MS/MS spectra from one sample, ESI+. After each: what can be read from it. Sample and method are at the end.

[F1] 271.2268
57.0708:100[C4H9+] 81.0707:72[C6H9+] 95.0862:70[C7H11+] 69.0707:55[C5H9+] 71.0864:49[C5H11+] 67.0551:48[C5H7+] 55.0552:46[C4H7+] 83.0864:45[C6H11+] 109.1018:30[C8H13+] 93.0706:28[C7H9+] 79.0551:23[C6H7+] 217.1957:23[C16H25+ loss of 3 H2O] 121.1019:22[C9H13+] 107.0861:21[C8H11+]
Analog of FA 18:2;O; mass difference -26.0157, -C2H2. 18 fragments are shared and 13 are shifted. Ion C16H31O3+, neutral C16H30O3. Suggests C2H2 fewer. The formula is firmer than the structure. It comes off at 0.1 min.

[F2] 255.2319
69.0707:100[C5H9+] 83.0863:81[C6H11+] 57.0708:63[C4H9+] 55.0551:61[C4H7+] 97.1019:59[C7H13+] 71.0864:41[C5H11+] 81.0706:41[C6H9+] 219.2112:36[C16H27+ loss of 2 H2O] 95.0863:36[C7H11+] 67.0551:28[C5H7+] 93.0706:27[C7H9+] 135.1173:25[C10H15+] 121.1017:25[C9H13+] 237.2218:23[C16H29O+ loss of H2O]
Ion formula C16H31O2+; adduct and structure open. Class: Fatty Acyls. Estimated probability 1.00. It comes off at 0.1 min.

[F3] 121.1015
93.0706:100[C7H9+ loss of C2H4] 79.0551:66[C6H7+ loss of C3H6] 121.1018:39[C9H13+ precursor] 91.0550:22[C7H7+ loss of C2H6] 103.0549:19 55.0552:17[C4H7+ loss of C5H6] 67.0551:14[C5H7+ loss of C4H6] 95.0499:11 105.0705:11[C8H9+ loss of CH4] 53.0395:7[C4H5+ loss of C5H8] 65.0395:4[C5H5+ loss of C4H8] 105.0453:3 119.0861:2 55.0188:2
Ion formula C9H13+; adduct and structure open. Estimated probability 1.00. It comes off at 0.2 min.
Chance of each structure for C9H14O [M+H-H2O]+: cyclonona-2,6-dien-1-ol, OC1C=CCCC=CCC1: 0.06; nona-3,5,7-trien-2-ol, CC=CC=CC=CC(C)O: 0.03; something else: 0.91

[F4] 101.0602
55.0552:100[C4H7+ loss of CH2O2] 83.0499:36[C5H7O+ loss of H2O] 59.0501:24[C3H7O+ loss of C2H2O] 101.0604:21[C5H9O2+ precursor] 60.0817:9 55.0188:5[C3H3O+ loss of C2H6O] 73.0291:5[C3H5O2+ loss of C2H4] 83.0862:4 69.0343:4[C4H5O+ loss of CH4O] 53.0396:4
Ion C5H9O2+, likely [M+H]+ of C5H8O2; structure open. Estimated probability 0.98. It comes off at 0.2 min.
Chance of each structure for C5H8O2 [M+H]+: 5-valerolactone, O=C1CCCCO1: 0.48; pent-2-enoic acid, CCC=CC(=O)O: 0.09; 4-ethyloxetan-2-one, CCC1CC(=O)O1: 0.05; something else: 0.38

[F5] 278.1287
278.1294:100[C17H16N3O+ precursor] 200.0825:35[C11H10N3O+ loss of C6H6] 173.0714:12[C10H9N2O+] 132.0450:9[C8H6NO+] 146.0605:6[C9H8NO+] 91.0549:4[C7H7+] 133.0526:4[C8H7NO+•] 115.0551:2[C9H7+] 95.0862:2[C7H11+] 134.0603:2[C8H8NO+] 160.0637:2 67.0550:2[C5H7+] 107.0496:2[C7H7O+] 106.0656:1
Coelenteramine, Nc1ncc(-c2ccc(O)cc2)nc1Cc1ccccc1 or a close isomer (C17H15N3O, [M+H]+). Estimated probability 0.99. It comes off at 0.2 min.
Chance of each structure for C17H15N3O [M+H]+: Coelenteramine, Nc1ncc(-c2ccc(O)cc2)nc1Cc1ccccc1: 0.48; something else: 0.52

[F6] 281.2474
81.0707:100[C6H9+] 69.0708:97[C5H9+] 95.0863:88[C7H11+] 83.0863:80[C6H11+] 67.0551:68[C5H7+] 55.0552:67[C4H7+] 97.1019:63[C7H13+] 109.1019:59[C8H13+] 57.0708:48[C4H9+] 263.2376:45[C18H31O+ loss of H2O] 245.2268:44 93.0706:34[C7H9+] 71.0864:29[C5H11+] 133.1017:29[C10H13+]
Ion formula C18H33O2+; adduct and structure open. Class: Fatty Acyls. Estimated probability 1.00. It comes off at 0.2 min.

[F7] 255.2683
69.0708:100[C5H9+] 83.0863:73[C6H11+] 55.0552:62[C4H7+] 57.0708:62[C4H9+] 97.1019:53[C7H13+] 71.0864:41[C5H11+] 81.0707:39[C6H9+] 95.0862:36[C7H11+] 93.0707:26 67.0551:26[C5H7+] 219.2115:26 135.1173:26 121.1018:25 73.0293:23
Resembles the [M+H]+ spectrum of FA 18:1 (m/z 283.2632); the precursor differs by -CO. (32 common, 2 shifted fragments) Ion C17H35O+, neutral C17H34O. The formula is firmer than the structure. It comes off at 0.2 min.

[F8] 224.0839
125.0158:100[C7H6Cl+ loss of C5H9NO] 207.0578:71[C12H12ClO+ loss of NH3] 179.0628:38[C11H12Cl+ loss of CH3NO] 224.0847:20[C12H15ClNO+ precursor] 163.0314:10[C10H8Cl+ loss of C2H7NO] 67.0551:10[C5H7+] 189.0471:7[C12H10Cl+ loss of H2O + NH3] 151.0314:5[C9H8Cl+ loss of C3H7NO] 206.0740:5[C12H13ClN+ loss of H2O] 165.0109:5[C9H6ClO+ loss of C3H9N] 154.0786:4 138.9954:3[C7H4ClO+ loss of C5H11N] 69.0707:3 129.0705:3[C10H9+ loss of C2H6ClNO]
Level 3: C12H14ClNO | [M+H]+ | Norketamine or isomer | NC1(c2ccccc2Cl)CCCCC1=O. It comes off at 0.2 min.

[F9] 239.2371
95.0863:100[C7H11+] 57.0708:96[C4H9+] 81.0707:74[C6H9+] 67.0551:62[C5H7+] 71.0864:59[C5H11+] 109.1018:37[C8H13+] 83.0863:37[C6H11+] 69.0707:34[C5H9+] 85.1020:31[C6H13+] 55.0552:27[C4H7+] 97.1019:18[C7H13+] 123.1175:12[C9H15+] 57.0345:11[C3H5O+] 79.0551:7[C6H7+]
Ion formula C16H31O+; adduct and structure open. Class: Fatty Acyls. Estimated probability 1.00. It comes off at 0.2 min.

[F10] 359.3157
57.0708:100[C4H9+] 341.3057:96 71.0864:71[C5H11+] 95.0863:63[C7H11+] 81.0707:49[C6H9+] 85.1020:40[C6H13+] 109.1019:31[C8H13+] 67.0551:30[C5H7+] 97.1020:29[C7H13+] 83.0863:28[C6H11+] 267.2690:25[C18H35O+ loss of C3H8O3] 69.0708:22[C5H9+] 55.0552:16[C4H7+] 123.1176:14[C9H15+]
C21H42O4, seen as [M+H]+: MG 18:0. Branching and the place of the chain on the backbone are not determined. It comes off at 0.2 min.

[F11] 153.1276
83.0500:100[C5H7O+ loss of C5H10] 79.0551:32[C6H7+ loss of C4H10O] 93.0706:28[C7H9+ loss of C3H8O] 55.0552:22[C4H7+ loss of C6H10O] 97.0656:20[C6H9O+ loss of C4H8] 70.9427:20 69.0707:17[C5H9+ loss of C5H8O] 111.9690:17 67.0552:17[C5H7+ loss of C5H10O] 153.1278:16[C10H17O+ precursor] 107.0863:11[C8H11+ loss of C2H6O] 81.0708:8[C6H9+ loss of C4H8O] 91.0552:7[C7H7+ loss of C3H10O] 135.1173:7[C10H15+ loss of H2O]
Ion formula C10H17O+; adduct and structure open. Estimated probability 1.00. It comes off at 0.2 min.

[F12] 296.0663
104.1077:100[C5H14NO+ choline] 296.0667:59[C8H20KNO6P+ precursor] 236.9932:33[C5H11KO6P+ (*CCOP(=O)([O-])OCC(O)CO)] 86.0972:21[C5H12N+] 71.0739:2 60.0817:2
[M+K]+ of C8H20NO6P: Glycero-3-phosphocholine, C[N+](C)(C)CCOP(=O)([O-])OCC(O)CO. Estimated probability 0.95. It comes off at 0.3 min.
Chance of each structure for C8H20NO6P [M+K]+: Glycero-3-phosphocholine, C[N+](C)(C)CCOP(=O)([O-])OCC(O)CO: 0.95; something else: 0.05

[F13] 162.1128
162.1130:100[C7H16NO3+ precursor] 103.0397:35[C4H7O3+ loss of C3H9N] 60.0817:25[C3H10N+] 85.0292:13[C4H5O2+ loss of C3H11NO] 102.0921:10[C5H12NO+ loss of C2H4O2] 57.0345:1 58.0662:1
Ion formula C7H16NO3+; adduct and structure open. Estimated probability 1.00. It comes off at 0.3 min.

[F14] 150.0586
56.0504:100[C3H6N+ loss of C2H6O2S] 104.0535:93[C4H10NS+ loss of CH2O2] 133.0323:63[C5H9O2S+ loss of NH3] 61.0115:56[C2H5S+ loss of C3H7NO2] 102.0556:27[C4H8NO2+ loss of CH4S] 150.0585:12[C5H12NO2S+ precursor] 87.0271:11[C4H7S+ loss of CH5NO2] 62.9827:11 76.0025:10 120.0037:9 74.0608:8[C3H8NO+ loss of C2H4OS] 74.0245:6[C2H4NO2+ loss of C3H8S] 122.0078:6 85.0291:3[C4H5O2+ loss of CH7NS]
[M+H]+, C5H11NO2S, CSCCC(N)C(=O)O, Methionine [level 2] Isomers are not excluded. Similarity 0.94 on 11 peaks. It comes off at 0.4 min.

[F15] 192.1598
192.1601:100[C9H22NO3+ precursor] 174.1494:66[C9H20NO2+ loss of H2O] 98.0971:43[C6H12N+ loss of C3H10O3] 156.1388:18[C9H18NO+ loss of 2 H2O] 59.0500:13[C3H7O+] 116.1076:12[C6H14NO+ loss of C3H8O2] 81.0706:4[C6H9+] 114.0920:3[C6H12NO+ loss of C3H10O2] 70.0659:3 146.0272:3 55.0551:3 56.0503:3 122.0607:2 96.0815:2[C6H10N+ loss of C3H12O3]
[M+H]+ of Triisopropanolamine (C9H21NO3); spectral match. CC(O)CN(CC(C)O)CC(C)O. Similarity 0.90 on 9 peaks. It comes off at 0.4 min.

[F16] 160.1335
160.1337:100[C8H18NO2+ precursor] 101.0604:43[C5H9O2+ loss of C3H9N] 60.0817:33[C3H10N+] 55.0552:22[C4H7+] 83.0499:7[C5H7O+ loss of C3H11NO] 59.0500:4[C3H7O+] 118.0655:1 113.9640:1
Ion formula C8H18NO2+; adduct and structure open. Estimated probability 1.00. It comes off at 0.4 min.

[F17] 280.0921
221.0191:100[C5H11NaO6P+ (*CCOP(=O)([O-])OCC(O)CO)] 104.1077:86[C5H14NO+ choline] 280.0926:85[C8H20NNaO6P+ precursor] 86.0972:24[C5H12N+] 262.1288:14 216.1240:7 72.0817:6 244.1185:4 71.0739:3 118.0869:2 84.0816:2 60.0817:2[C3H10N+ protonated trimethylamine]
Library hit: Glycero-3-phosphocholine; C8H20NO6P; [M+Na]+; C[N+](C)(C)CCOP(=O)([O-])OCC(O)CO. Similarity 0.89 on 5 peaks. It comes off at 0.4 min.

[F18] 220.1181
90.0557:100[C3H8NO2+] 220.1178:52[C9H18NO5+ precursor] 202.1079:33[C9H16NO4+ loss of H2O] 184.0974:22[C9H14NO3+ loss of 2 H2O] 162.0506:18 124.0762:16[C7H10NO+ loss of C2H8O4] 116.0349:15[C4H6NO3+ (*C(=O)NCCC(=O)O)] 98.0243:13[C4H4NO2+] 72.0452:11[C3H6NO+] 85.0656:9[C5H9O+] 177.0615:9 103.0761:8[C5H11O2+ (*C(O)C(C)(C)CO)] 142.0868:7[C7H12NO2+ loss of C2H6O3] 70.0295:7[C3H4NO+]
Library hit: pantothenic acid; C9H17NO5; [M+H]+; CC(C)(CO)C(O)C(=O)NCCC(=O)O. It comes off at 0.4 min.

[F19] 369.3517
369.3523:100[C27H45+ precursor] 147.1173:45[C11H15+] 95.0862:39[C7H11+] 81.0707:39[C6H9+] 109.1018:36[C8H13+] 161.1329:36[C12H17+] 135.1173:28[C10H15+] 105.0705:20[C8H9+] 67.0551:18[C5H7+] 107.0862:17[C8H11+] 69.0707:17[C5H9+] 83.0863:17[C6H11+] 93.0706:16[C7H9+] 133.1017:15[C10H13+]
Ion formula C27H45+; adduct and structure open. Estimated probability 1.00. It comes off at 0.4 min.

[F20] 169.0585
151.0483:100[C5H8N2NaO2+ loss of H2O] 141.0412:93 126.0304:52 152.0323:46[C5H7NNaO3+ loss of NH3] 152.0097:29 98.0356:20 169.0594:19[C5H10N2NaO3+ precursor] 81.0707:18 70.0408:15 67.0551:12[C5H7+] 95.0863:12 124.0375:9[C4H7NNaO2+ loss of CH3NO] 96.0200:8 123.0810:8
Ion C5H10N2NaO3+, likely [M+Na]+ of C5H10N2O3; structure open. Estimated probability 0.97. It comes off at 0.5 min.
Chance of each structure for C5H10N2O3 [M+Na]+: Glutamine, NC(=O)CCC(N)C(=O)O: 0.43; something else: 0.57

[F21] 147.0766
84.0452:100[C4H6NO+ loss of CH5NO2] 130.0504:61[C5H8NO3+ loss of NH3] 84.0816:38 130.0870:9 101.0717:5[C4H9N2O+ loss of CH2O2] 147.0773:4[C5H11N2O3+ precursor] 56.0504:4[C3H6N+ loss of C2H5NO3] 91.0550:3 119.0494:3 102.0555:3[C4H8NO2+ loss of CH3NO]
Glutamine, C5H10N2O3, [M+H]+, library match (level 2). SMILES N=C(O)CCC(N)C(=O)O. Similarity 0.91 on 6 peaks. It comes off at 0.5 min.

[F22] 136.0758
91.0549:100[C7H7+ loss of CH3NO] 136.0760:52[C8H10NO+ precursor] 119.0497:34[C8H7O+ loss of NH3] 92.0501:10[C6H6N+ loss of C2H4O] 119.0369:5 118.0654:5[C8H8N+ loss of H2O] 108.0452:4[C6H6NO+ loss of C2H4] 107.0497:4[C7H7O+ loss of CH3N] 122.0199:2 109.0649:2 80.0503:2
Ion formula C8H10NO+; adduct and structure open. Possibly formed in the source. Estimated probability 1.00. It comes off at 0.5 min.

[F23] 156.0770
110.0719:100[C5H8N3+ loss of CH2O2] 156.0777:18[C6H10N3O2+ precursor] 83.0612:7[C4H7N2+ loss of C2H3NO2] 95.0611:7[C5H7N2+ loss of CH3NO2] 132.9787:5 93.0454:4[C5H5N2+ loss of CH5NO2] 128.0714:4 82.0659:3 72.9379:3 58.0661:3 130.9822:3 72.0817:3 110.0971:2 82.0535:2
Level 3: C6H9N3O2 | [M+H]+ | histidine or isomer | NC(Cc1c[nH]cn1)C(=O)O. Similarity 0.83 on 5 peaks. It comes off at 0.6 min.

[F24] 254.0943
254.0949:100[C13H17ClNO2+ precursor] 151.0314:63[C9H8Cl+] 125.0158:43[C7H6Cl+] 195.0580:37[C11H12ClO+ loss of C2H5NO] 177.0472:25[C11H10Cl+ loss of C2H7NO2] 142.0783:16[C11H10+•] 152.0266:10[C8H7ClN+] 236.0838:9 116.0628:8[C9H8+•] 138.9953:7[C7H4ClO+] 115.0548:7[C9H7+] 117.0702:6[C9H9+] 180.0577:4[C10H11ClN+ loss of C3H6O2] 179.0271:4[C10H8ClO+ loss of C3H9NO]
Ion C13H17ClNO2+, likely [M+H]+ of C13H16ClNO2; structure open. Estimated probability 0.96. It comes off at 0.6 min.
Chance of each structure for C13H16ClNO2 [M+H]+: Cyclohexanone, 2-(2-chlorophenyl)-6-hydroxy-2-(methylamino), CNC1(c2ccccc2Cl)CCCC(O)C1=O: 0.35; 4-Hydroxyketamine, CNC1(c2ccccc2Cl)CC(O)CCC1=O: 0.12; CNC1(c2ccccc2Cl)CCC(O)CC1=O: 0.11; something else: 0.42

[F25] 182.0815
136.0762:100[C8H10NO+ loss of CH2O2] 123.0446:44[C7H7O2+ loss of C2H5NO] 165.0552:40[C9H9O3+ loss of NH3] 119.0497:31[C8H7O+ loss of CH5NO2] 91.0550:21[C7H7+ loss of C2H5NO3] 147.0446:16[C9H7O2+ loss of H2O + NH3] 95.0498:9[C6H7O+ loss of C3H5NO2] 130.9826:7 182.0812:7[C9H12NO3+ precursor] 159.0137:6 112.9670:4 116.9666:4 158.9774:4
Ion formula C9H12NO3+; adduct and structure open. Estimated probability 1.00. It comes off at 0.6 min.

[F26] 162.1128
162.1130:100[C7H16NO3+ precursor] 103.0397:34[C4H7O3+ loss of C3H9N] 60.0817:24[C3H10N+] 85.0292:12[C4H5O2+ loss of C3H11NO] 102.0921:9[C5H12NO+ loss of C2H4O2] 84.9604:8 116.9725:5 114.9569:3 117.9804:2 139.0296:1 115.9644:1 132.9674:1 116.0710:1 55.9354:1
Ion formula C7H16NO3+; adduct and structure open. Estimated probability 1.00. It comes off at 0.6 min.

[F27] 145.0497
99.0448:100[C5H7O2+ loss of CH2O2] 122.0199:35 71.0500:33[C4H7O+ loss of C2H2O3] 127.0396:20[C6H7O3+ loss of H2O] 121.9668:20 145.0502:16[C6H9O4+ precursor] 85.0292:8[C4H5O2+ loss of C2H4O2] 84.9605:8 81.0342:7[C5H5O+ loss of CH2O2 + H2O] 62.9300:7 57.0344:5[C3H5O+ loss of C3H4O3] 53.0396:5[C4H5+ loss of C2H4O4] 55.0188:4[C3H3O+ loss of C3H6O3] 97.0085:3
Ion formula C6H9O4+; adduct and structure open. Estimated probability 1.00. It comes off at 0.7 min.

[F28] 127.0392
127.0396:100[C6H7O3+ precursor] 71.0500:11[C4H7O+ loss of C2O2] 55.0188:8[C3H3O+ loss of C3H4O2] 110.0244:6 81.0344:6[C5H5O+ loss of CH2O2] 53.0395:5[C4H5+ loss of C2H2O3] 81.0707:5 67.9357:5 99.0448:4[C5H7O2+ loss of CO] 109.0292:3[C6H5O2+ loss of H2O] 57.0345:3[C3H5O+ loss of C3H2O2] 84.9607:2 109.0404:2 70.0732:2
Ion formula C6H7O3+; adduct and structure open. Estimated probability 0.99. It comes off at 0.8 min.

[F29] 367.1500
146.0605:100[C9H8NO+] 188.0713:89[C11H10NO2+] 349.1403:87 229.0977:86[C13H13N2O2+] 144.0812:53[C10H10N+] 156.0813:43[C11H10N+] 130.0657:42[C9H8N+] 332.1133:36 118.0657:31[C8H8N+] 132.0813:30[C9H10N+] 276.1243:24[C15H18NO4+ loss of C2H5NO3] 331.1292:23 168.0812:18[C12H10N+] 170.0608:17[C11H8NO+]
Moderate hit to 1-beta-D-Glucopyranosyl-L-tryptophan, NC(Cc1cn(C2OC(CO)C(O)C(O)C2O)c2ccccc12)C(=O)O; C17H22N2O7 as [M+H]+. The formula is firmer than the structure. It comes off at 0.8 min.

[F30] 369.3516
369.3524:100[C27H45+ precursor] 147.1173:45[C11H15+] 95.0862:41[C7H11+] 81.0707:38[C6H9+] 161.1330:34[C12H17+] 109.1018:33[C8H13+] 135.1173:24[C10H15+] 69.0707:20[C5H9+] 67.0551:19[C5H7+] 105.0706:19[C8H9+] 93.0706:17[C7H9+] 107.0861:17[C8H11+] 119.0861:16[C9H11+] 83.0863:16[C6H11+]
Ion formula C27H45+; adduct and structure open. Estimated probability 1.00. It comes off at 0.8 min.

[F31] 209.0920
94.0659:100[C6H8N+ (*c1ccccc1N)] 192.0662:65[C10H10NO3+ loss of NH3] 127.0129:62 146.0607:62[C9H8NO+ loss of CH5NO2] 136.0763:44[C8H10NO+ (*CC(=O)c1ccccc1N)] 120.0449:40[C7H6NO+ (*C(=O)c1ccccc1N)] 203.9389:39 118.0658:33[C8H8N+ loss of C2H5NO3] 67.0551:32[C5H7+] 174.0556:32[C10H8NO2+ loss of H2O + NH3] 95.0499:29[C6H7O+] 140.9925:24 150.0553:23[C8H8NO2+ loss of C2H5NO] 79.0551:23[C6H7+]
[M+H]+ of C10H12N2O3: Kynurenine, Nc1ccccc1C(=O)CC(N)C(=O)O. Class: Organooxygen compounds. Estimated probability 0.92. It comes off at 0.8 min.
Chance of each structure for C10H12N2O3 [M+H]+: Kynurenine, Nc1ccccc1C(=O)CC(N)C(=O)O: 0.92; something else: 0.08

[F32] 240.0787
125.0158:100[C7H6Cl+] 240.0791:85[C12H15ClNO2+ precursor] 151.0313:73[C9H8Cl+ loss of C3H7NO2] 195.0578:67[C11H12ClO+ loss of CH3NO] 177.0471:54[C11H10Cl+ loss of CH5NO2] 142.0782:43[C11H10+•] 205.0422:40[C12H10ClO+ loss of H2O + NH3] 222.0685:33[C12H13ClNO+ loss of H2O] 179.0265:31[C10H8ClO+ loss of C2H7NO] 223.0527:24[C12H12ClO2+ loss of NH3] 138.9950:15[C7H4ClO+] 163.0313:13[C10H8Cl+ loss of C2H7NO2] 116.0626:12[C9H8+•] 141.0703:11[C11H9+ loss of CH6ClNO2]
Ion formula C12H15ClNO2+; adduct and structure open. Class: Benzene and substituted derivatives. Estimated probability 1.00. It comes off at 0.8 min.

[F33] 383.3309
383.3306:100[C27H43O+ precursor] 81.0706:39[C6H9+] 95.0862:22[C7H11+] 93.0704:13[C7H9+] 109.1016:12[C8H13+] 69.0706:10 67.0550:10 147.1172:9[C11H15+] 57.0707:9 105.0703:9 107.0860:8[C8H11+] 123.1173:7[C9H15+] 135.1175:7[C10H15+] 157.1012:7[C12H13+]
[M+H]+ of C27H42O; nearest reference CC(C)CCCC(C)C1CCC2C3=CC=C4CC(=O)CCC4(C)C3CCC21C, or a close isomer. It comes off at 0.9 min.

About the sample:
Sample origin: Mus musculus
Mass spectrometer: Q Exactive Plus
Sample: health: influenza; extract: methanol-water then dichloromethane-methanol; treatment: influenza A virus infection; method: C8 reverse phase, positive polarity, ddMS2, Q Exactive Plus; material: plasma; latitude and longitude as deposited: 35.19 N, 97.44 W
Data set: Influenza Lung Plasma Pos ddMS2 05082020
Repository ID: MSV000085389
